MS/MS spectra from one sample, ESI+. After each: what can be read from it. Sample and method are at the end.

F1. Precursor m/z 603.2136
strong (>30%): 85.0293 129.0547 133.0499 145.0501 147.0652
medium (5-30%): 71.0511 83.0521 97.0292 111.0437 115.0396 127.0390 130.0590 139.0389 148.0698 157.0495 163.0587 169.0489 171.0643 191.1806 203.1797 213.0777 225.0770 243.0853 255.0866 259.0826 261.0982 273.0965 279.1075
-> Composition C23H39O18+; not identified further. tR 5.4 min.
Fragment ions: 279.1075 = C11H19O8+ | 273.0965 = C12H17O7+ | 259.0826 = C11H15O7+ | 255.0866 = C12H15O6+ | 225.0770 = C11H13O5+ | 203.1797 = C15H23+ | 191.1806 = C14H23+ | 169.0489 = C8H9O4+ | 157.0495 = C7H9O4+ | 147.0652 = C6H11O4+ | 145.0501 = C6H9O4+ | 139.0389 = C7H7O3+ | 133.0499 = C5H9O4+ | 129.0547 = C6H9O3+ | 127.0390 = C6H7O3+ | 115.0396 = C5H7O3+ | 111.0437 = C6H7O2+ | 97.0292 = C5H5O2+ | 85.0293 = C4H5O2+

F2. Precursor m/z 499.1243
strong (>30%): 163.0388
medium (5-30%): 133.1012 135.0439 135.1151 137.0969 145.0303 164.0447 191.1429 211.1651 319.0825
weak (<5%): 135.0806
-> Composition C25H23O11+; not identified further. tR 4.0 min.
Fragment ions: 319.0825 = C16H15O7+ loss of C9H8O4 | 163.0388 = C9H7O3+ | 137.0969 = C9H13O+ | 135.0806 = C9H11O+ | 135.0439 = C8H7O2+ | 133.1012 = C10H13+
Candidates, with the chance of each: 1,4-Dicaffeoylquinic acid, O=C(C=Cc1ccc(O)c(O)c1)OC1C(O)CC(OC(=O)C=Cc2ccc(O)c(O)c2)(C(=O)O)CC1O as [M+H-H2O]+: 0.11 | Isochlorogenic acid A, O=C(C=Cc1ccc(O)c(O)c1)OC1CC(O)(C(=O)O)CC(OC(=O)C=Cc2ccc(O)c(O)c2)C1O as [M+H-H2O]+: 0.09 | Cynarin, O=C(C=Cc1ccc(O)c(O)c1)OC1CC(OC(=O)C=Cc2ccc(O)c(O)c2)(C(=O)O)CC(O)C1O as [M+H-H2O]+: 0.06 | 3,4-di-O-caffeoylquinic acid, O=C(C=Cc1ccc(O)c(O)c1)OC1CC(O)(C(=O)O)CC(O)C1OC(=O)C=Cc1ccc(O)c(O)c1 as [M+H-H2O]+: 0.06 | 3,4-Dicaffeoyl-1,5-quinolactone, O=C(C=Cc1ccc(O)c(O)c1)OC1CC2(O)CC(OC2=O)C1OC(=O)C=Cc1ccc(O)c(O)c1 as [M+H]+: 0.06 | other: 0.62

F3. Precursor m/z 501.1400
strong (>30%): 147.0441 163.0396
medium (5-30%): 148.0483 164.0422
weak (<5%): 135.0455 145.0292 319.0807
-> Ion C25H25O11+, likely [M+H]+ of C25H24O11; structure open. tR 4.2 min.
Fragment ions: 319.0807 = C16H15O7+ loss of C9H10O4 | 163.0396 = C9H7O3+ | 147.0441 = C9H7O2+ | 145.0292 = C9H5O2+
Candidates for C25H24O11 [M+H]+, with the chance of each: O=C(C=Cc1ccc(O)c(O)c1)OC1CC(O)(C(=O)O)CC(O)C1OC(=O)C=Cc1ccc(O)cc1: 0.06 | O=C(C=Cc1cccc(O)c1)OC1CC(O)(C(=O)O)CC(O)C1OC(=O)C=Cc1ccc(O)c(O)c1: 0.06 | other: 0.88

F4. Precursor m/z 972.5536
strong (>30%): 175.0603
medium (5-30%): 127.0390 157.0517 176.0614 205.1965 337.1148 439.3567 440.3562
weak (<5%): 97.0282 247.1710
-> Composition C49H82NO18+; not identified further. tR 5.8 min.
Fragment ions: 439.3567 = C30H47O2+ | 175.0603 = C7H11O5+ | 157.0517 = C10H7NO+• | 127.0390 = C6H7O3+ | 97.0282 = C5H5O2+

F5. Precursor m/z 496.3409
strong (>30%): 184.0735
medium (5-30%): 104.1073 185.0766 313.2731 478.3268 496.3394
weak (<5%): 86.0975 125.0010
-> [M+H]+ of LPC 16:0, C24H50NO7P (rule-based lipid annotation). tR 7.0 min.
Fragment ions: 496.3394 = C24H51NO7P+ precursor | 313.2731 = C19H37O3+ loss of C5H14NO4P | 184.0735 = C5H15NO4P+ | 125.0010 = C2H6O4P+ | 104.1073 = C5H14NO+ | 86.0975 = C5H12N+

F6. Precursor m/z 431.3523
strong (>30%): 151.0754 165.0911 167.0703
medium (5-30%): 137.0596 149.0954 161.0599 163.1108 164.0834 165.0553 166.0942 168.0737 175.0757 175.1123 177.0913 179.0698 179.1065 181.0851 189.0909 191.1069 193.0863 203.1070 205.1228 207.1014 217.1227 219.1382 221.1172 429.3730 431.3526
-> Ion formula probably C28H47O3+. tR 10.6 min.
Fragment ions: 431.3526 = C28H47O3+ precursor | 221.1172 = C13H17O3+ | 219.1382 = C14H19O2+ | 217.1227 = C14H17O2+ | 207.1014 = C12H15O3+ | 205.1228 = C13H17O2+ | 203.1070 = C13H15O2+ | 193.0863 = C11H13O3+ | 191.1069 = C12H15O2+ | 189.0909 = C12H13O2+ | 179.1065 = C11H15O2+ | 179.0698 = C10H11O3+ | 177.0913 = C11H13O2+ | 175.1123 = C12H15O+ | 175.0757 = C11H11O2+ | 167.0703 = C9H11O3+ | 165.0911 = C10H13O2+ | 165.0553 = C9H9O3+ | 164.0834 = C10H12O2+• | 161.0599 = C10H9O2+ | 151.0754 = C9H11O2+ | 149.0954 = C10H13O+ | 137.0596 = C8H9O2+

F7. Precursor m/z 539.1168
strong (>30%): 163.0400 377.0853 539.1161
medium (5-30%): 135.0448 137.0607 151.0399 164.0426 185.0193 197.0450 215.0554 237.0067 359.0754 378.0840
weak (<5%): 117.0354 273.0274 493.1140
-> [M+Na]+ of C25H24O12: Isochlorogenic acid A, O=C(C=Cc1ccc(O)c(O)c1)OC1CC(O)(C(=O)O)CC(OC(=O)C=Cc2ccc(O)c(O)c2)C1O, or an isomer much like it. tR 3.9 min.
Fragment ions: 539.1161 = C25H24NaO12+ precursor | 377.0853 = C16H18NaO9+ loss of C9H6O3 | 215.0554 = C9H11O6+ | 197.0450 = C9H9O5+ | 163.0400 = C9H7O3+ | 151.0399 = C8H7O3+ | 137.0607 = C8H9O2+ | 135.0448 = C8H7O2+
Candidates for C25H24O12 [M+Na]+, with the chance of each: Isochlorogenic acid A, O=C(C=Cc1ccc(O)c(O)c1)OC1CC(O)(C(=O)O)CC(OC(=O)C=Cc2ccc(O)c(O)c2)C1O: 0.25 | O=C(C=Cc1ccc(O)c(O)c1)OC1CC(OC(=O)C=Cc2ccc(O)c(O)c2)C(O)C(O)(C(=O)O)C1: 0.12 | 1,4-Dicaffeoylquinic acid, O=C(C=Cc1ccc(O)c(O)c1)OC1C(O)CC(OC(=O)C=Cc2ccc(O)c(O)c2)(C(=O)O)CC1O: 0.09 | O=C(C=Cc1ccc(O)c(O)c1)OC1CCC(OC(=O)C=Cc2ccc(O)c(O)c2)(C(=O)O)C(O)C1O: 0.06 | O=C(C=Cc1ccc(O)c(O)c1)OC1CC(O)(C(=O)O)CC(O)C1OC(=O)C=Cc1cccc(O)c1O: 0.05 | other: 0.43

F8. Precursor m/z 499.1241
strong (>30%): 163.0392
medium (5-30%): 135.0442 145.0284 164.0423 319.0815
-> C25H24O12, seen as [M+H-H2O]+. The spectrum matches Isochlorogenic acid A, C1C(OC(=O)C=Cc2ccc(O)c(O)c2)C(O)C(OC(=O)C=Cc2ccc(O)c(O)c2)CC1(O)C(=O)O (MSI level 2). The spectrum does not separate it from Cynarin (O=C(C=Cc1ccc(O)c(O)c1)OC1CC(OC(=O)C=Cc2ccc(O)c(O)c2)(C(=O)O)CC(O)C1O). tR 4.0 min.
Fragment ions: 319.0815 = C16H15O7+ loss of C9H8O4 | 163.0392 = C9H7O3+ | 145.0284 = C9H5O2+ | 135.0442 = C8H7O2+

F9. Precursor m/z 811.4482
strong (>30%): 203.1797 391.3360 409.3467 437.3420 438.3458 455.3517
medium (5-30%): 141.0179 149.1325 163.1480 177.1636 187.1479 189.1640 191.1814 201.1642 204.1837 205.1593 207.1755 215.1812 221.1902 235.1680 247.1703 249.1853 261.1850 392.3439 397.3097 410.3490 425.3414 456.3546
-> Ion C42H67O15+, likely [M+H]+ of C42H66O15; structure open. tR 5.0 min.
Fragment ions: 455.3517 = C30H47O3+ | 437.3420 = C30H45O2+ | 425.3414 = C29H45O2+ | 409.3467 = C29H45O+ | 397.3097 = C27H41O2+ | 391.3360 = C29H43+ | 261.1850 = C17H25O2+ | 249.1853 = C16H25O2+ | 247.1703 = C16H23O2+ | 221.1902 = C15H25O+ | 207.1755 = C14H23O+ | 205.1593 = C14H21O+ | 203.1797 = C15H23+ | 201.1642 = C15H21+ | 189.1640 = C14H21+ | 187.1479 = C14H19+ | 177.1636 = C13H21+ | 163.1480 = C12H19+ | 149.1325 = C11H17+ | 141.0179 = C6H5O4+

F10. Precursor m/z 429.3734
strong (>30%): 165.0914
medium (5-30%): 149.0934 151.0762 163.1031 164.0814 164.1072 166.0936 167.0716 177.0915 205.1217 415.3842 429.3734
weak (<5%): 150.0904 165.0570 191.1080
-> Composition C29H49O2+; not identified further. tR 9.3 min.
Fragment ions: 429.3734 = C29H49O2+ precursor | 205.1217 = C13H17O2+ | 177.0915 = C11H13O2+ | 165.0914 = C10H13O2+ | 151.0762 = C9H11O2+

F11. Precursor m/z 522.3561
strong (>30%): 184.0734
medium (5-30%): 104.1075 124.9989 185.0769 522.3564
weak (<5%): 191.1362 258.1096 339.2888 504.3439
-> Fragments are those of a lysophosphatidylcholine. Mass fits LPC 18:1, C26H52NO7P, as [M+H]+. tR 7.2 min.
Fragment ions: 522.3564 = C26H53NO7P+ precursor | 504.3439 = C26H51NO6P+ loss of H2O | 339.2888 = C21H39O3+ loss of C5H14NO4P | 258.1096 = C8H21NO6P+ | 184.0734 = C5H15NO4P+ | 104.1075 = C5H14NO+

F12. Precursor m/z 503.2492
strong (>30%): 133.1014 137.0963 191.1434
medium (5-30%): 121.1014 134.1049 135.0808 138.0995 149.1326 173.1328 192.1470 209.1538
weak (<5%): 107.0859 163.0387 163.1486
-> Composition C24H39O11+; not identified further. Likely class: Fatty Acyls. tR 3.9 min.
Fragment ions: 209.1538 = C13H21O2+ | 191.1434 = C13H19O+ | 173.1328 = C13H17+ | 163.1486 = C12H19+ | 163.0387 = C9H7O3+ | 149.1326 = C11H17+ | 137.0963 = C9H13O+ | 135.0808 = C9H11O+ | 133.1014 = C10H13+ | 121.1014 = C9H13+ | 107.0859 = C8H11+

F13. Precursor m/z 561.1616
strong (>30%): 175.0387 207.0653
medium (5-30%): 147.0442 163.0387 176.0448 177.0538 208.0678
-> Composition C27H29O13+; not identified further. tR 4.4 min.
Fragment ions: 207.0653 = C11H11O4+ | 175.0387 = C10H7O3+ | 163.0387 = C9H7O3+ | 147.0442 = C9H7O2+

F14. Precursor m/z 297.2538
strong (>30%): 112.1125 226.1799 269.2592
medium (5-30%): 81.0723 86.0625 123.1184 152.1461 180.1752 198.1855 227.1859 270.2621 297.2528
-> Composition C17H33N2O2+; not identified further. tR 3.7 min.
Fragment ions: 297.2528 = C17H33N2O2+ precursor | 269.2592 = C16H33N2O+ loss of CO | 226.1799 = C13H24NO2+ loss of C4H9N | 198.1855 = C12H24NO+ loss of C5H9NO | 180.1752 = C12H22N+ loss of C5H11NO2 | 112.1125 = C7H14N+ loss of C10H19NO2

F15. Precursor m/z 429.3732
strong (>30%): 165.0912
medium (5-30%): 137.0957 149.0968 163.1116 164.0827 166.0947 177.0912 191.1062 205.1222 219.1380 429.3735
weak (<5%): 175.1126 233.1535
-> Composition C29H49O2+; not identified further. tR 13.2 min.
Fragment ions: 429.3735 = C29H49O2+ precursor | 233.1535 = C15H21O2+ loss of C14H28 | 219.1380 = C14H19O2+ | 205.1222 = C13H17O2+ | 191.1062 = C12H15O2+ | 177.0912 = C11H13O2+ | 175.1126 = C12H15O+ | 165.0912 = C10H13O2+ | 163.1116 = C11H15O+ | 149.0968 = C10H13O+ | 137.0957 = C9H13O+

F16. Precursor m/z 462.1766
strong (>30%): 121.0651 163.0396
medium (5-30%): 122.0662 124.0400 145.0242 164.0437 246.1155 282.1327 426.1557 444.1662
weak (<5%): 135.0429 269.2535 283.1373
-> Ion C23H28NO9+, likely [M+H]+ of C23H27NO9; structure open. tR 3.4 min.
Fragment ions: 444.1662 = C23H26NO8+ loss of H2O | 426.1557 = C23H24NO7+ loss of 2 H2O | 163.0396 = C9H7O3+ | 124.0400 = C6H6NO2+ | 121.0651 = C8H9O+

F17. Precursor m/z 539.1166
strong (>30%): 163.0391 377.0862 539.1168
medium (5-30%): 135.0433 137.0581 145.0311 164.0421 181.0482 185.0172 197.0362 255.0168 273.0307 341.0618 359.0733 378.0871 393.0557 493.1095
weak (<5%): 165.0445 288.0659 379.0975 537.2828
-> [M+Na]+ of C25H24O12: Isochlorogenic acid A, O=C(C=Cc1ccc(O)c(O)c1)OC1CC(O)(C(=O)O)CC(OC(=O)C=Cc2ccc(O)c(O)c2)C1O, or an isomer much like it. tR 4.1 min.
Fragment ions: 539.1168 = C25H24NaO12+ precursor | 493.1095 = C24H22NaO10+ loss of CH2O2 | 359.0733 = C16H16NaO8+ loss of C9H8O4 | 181.0482 = C7H10NaO4+ | 163.0391 = C9H7O3+ | 137.0581 = C6H10NaO2+ | 135.0433 = C8H7O2+
Candidates for C25H24O12 [M+Na]+, with the chance of each: Isochlorogenic acid A, O=C(C=Cc1ccc(O)c(O)c1)OC1CC(O)(C(=O)O)CC(OC(=O)C=Cc2ccc(O)c(O)c2)C1O: 0.25 | O=C(C=Cc1ccc(O)c(O)c1)OC1CC(OC(=O)C=Cc2ccc(O)c(O)c2)C(O)C(O)(C(=O)O)C1: 0.12 | 1,4-Dicaffeoylquinic acid, O=C(C=Cc1ccc(O)c(O)c1)OC1C(O)CC(OC(=O)C=Cc2ccc(O)c(O)c2)(C(=O)O)CC1O: 0.09 | O=C(C=Cc1ccc(O)c(O)c1)OC1CCC(OC(=O)C=Cc2ccc(O)c(O)c2)(C(=O)O)C(O)C1O: 0.06 | O=C(C=Cc1ccc(O)c(O)c1)OC1CC(O)(C(=O)O)CC(O)C1OC(=O)C=Cc1cccc(O)c1O: 0.05 | other: 0.43

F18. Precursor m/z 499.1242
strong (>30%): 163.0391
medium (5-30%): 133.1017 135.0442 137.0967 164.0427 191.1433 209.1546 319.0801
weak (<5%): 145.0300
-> Composition C25H23O11+; not identified further. tR 3.9 min.
Fragment ions: 163.0391 = C9H7O3+ | 137.0967 = C9H13O+ | 135.0442 = C8H7O2+ | 133.1017 = C10H13+
Candidates, with the chance of each: 1,4-Dicaffeoylquinic acid, O=C(C=Cc1ccc(O)c(O)c1)OC1C(O)CC(OC(=O)C=Cc2ccc(O)c(O)c2)(C(=O)O)CC1O as [M+H-H2O]+: 0.11 | Isochlorogenic acid A, O=C(C=Cc1ccc(O)c(O)c1)OC1CC(O)(C(=O)O)CC(OC(=O)C=Cc2ccc(O)c(O)c2)C1O as [M+H-H2O]+: 0.09 | Cynarin, O=C(C=Cc1ccc(O)c(O)c1)OC1CC(OC(=O)C=Cc2ccc(O)c(O)c2)(C(=O)O)CC(O)C1O as [M+H-H2O]+: 0.06 | 3,4-di-O-caffeoylquinic acid, O=C(C=Cc1ccc(O)c(O)c1)OC1CC(O)(C(=O)O)CC(O)C1OC(=O)C=Cc1ccc(O)c(O)c1 as [M+H-H2O]+: 0.06 | 3,4-Dicaffeoyl-1,5-quinolactone, O=C(C=Cc1ccc(O)c(O)c1)OC1CC2(O)CC(OC2=O)C1OC(=O)C=Cc1ccc(O)c(O)c1 as [M+H]+: 0.06 | other: 0.62

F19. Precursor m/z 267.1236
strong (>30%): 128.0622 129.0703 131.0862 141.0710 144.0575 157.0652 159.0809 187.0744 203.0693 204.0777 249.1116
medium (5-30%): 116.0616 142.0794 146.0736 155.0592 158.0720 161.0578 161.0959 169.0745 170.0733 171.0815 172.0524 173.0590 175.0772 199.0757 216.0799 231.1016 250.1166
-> Ion C14H19O5+, likely [M+H]+ of C14H18O5; structure open. tR 3.7 min.
Fragment ions: 249.1116 = C14H17O4+ loss of H2O | 231.1016 = C14H15O3+ loss of 2 H2O | 204.0777 = C12H12O3+• | 199.0757 = C13H11O2+ loss of CH8O3 | 173.0590 = C11H9O2+ loss of C3H10O3 | 172.0524 = C11H8O2+• | 171.0815 = C12H11O+ loss of C2H8O4 | 170.0733 = C12H10O+• | 161.0959 = C11H13O+ loss of C3H6O4 | 159.0809 = C11H11O+ loss of C3H8O4 | 158.0720 = C11H10O+• | 157.0652 = C11H9O+ loss of C3H10O4 | 146.0736 = C10H10O+• | 144.0575 = C10H8O+• | 141.0710 = C11H9+ loss of C3H10O5 | 131.0862 = C10H11+ loss of C4H8O5 | 129.0703 = C10H9+ loss of C4H10O5 | 128.0622 = C10H8+• | 116.0616 = C9H8+•

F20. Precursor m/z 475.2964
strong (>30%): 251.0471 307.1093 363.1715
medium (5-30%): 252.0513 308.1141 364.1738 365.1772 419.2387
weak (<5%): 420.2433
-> Ion C28H44O4P+, likely [M+H]+ of C28H43O4P; structure open. tR 8.3 min.
Fragment ions: 363.1715 = C20H28O4P+ loss of C8H16 | 307.1093 = C16H20O4P+ loss of C12H24 | 251.0471 = C12H12O4P+
Candidates for C28H43O4P [M+H]+, with the chance of each: bis(2,4-ditert-butylphenyl) hydrogen phosphate, CC(C)(C)c1ccc(OP(=O)(O)Oc2ccc(C(C)(C)C)cc2C(C)(C)C)c(C(C)(C)C)c1: 0.30 | bis(2,6-ditert-butylphenyl) hydrogen phosphate, CC(C)(C)c1cccc(C(C)(C)C)c1OP(=O)(O)Oc1c(C(C)(C)C)cccc1C(C)(C)C: 0.07 | CC(C)(C)CC(C)(C)c1ccc(OP(=O)(O)Oc2ccc(C(C)(C)CC(C)(C)C)cc2)cc1: 0.04 | bis(3,5-ditert-butylphenyl) hydrogen phosphate, CC(C)(C)c1cc(OP(=O)(O)Oc2cc(C(C)(C)C)cc(C(C)(C)C)c2)cc(C(C)(C)C)c1: 0.03 | other: 0.56

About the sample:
Source given for the study: food metagenome
Mass spectrometer: maXis
Study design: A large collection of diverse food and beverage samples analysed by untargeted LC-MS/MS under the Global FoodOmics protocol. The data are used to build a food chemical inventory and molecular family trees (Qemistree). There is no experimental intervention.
Method: dilution 1x
Material: Yerba Mate Traditional
Study: GFOP - subsets - Qemistree
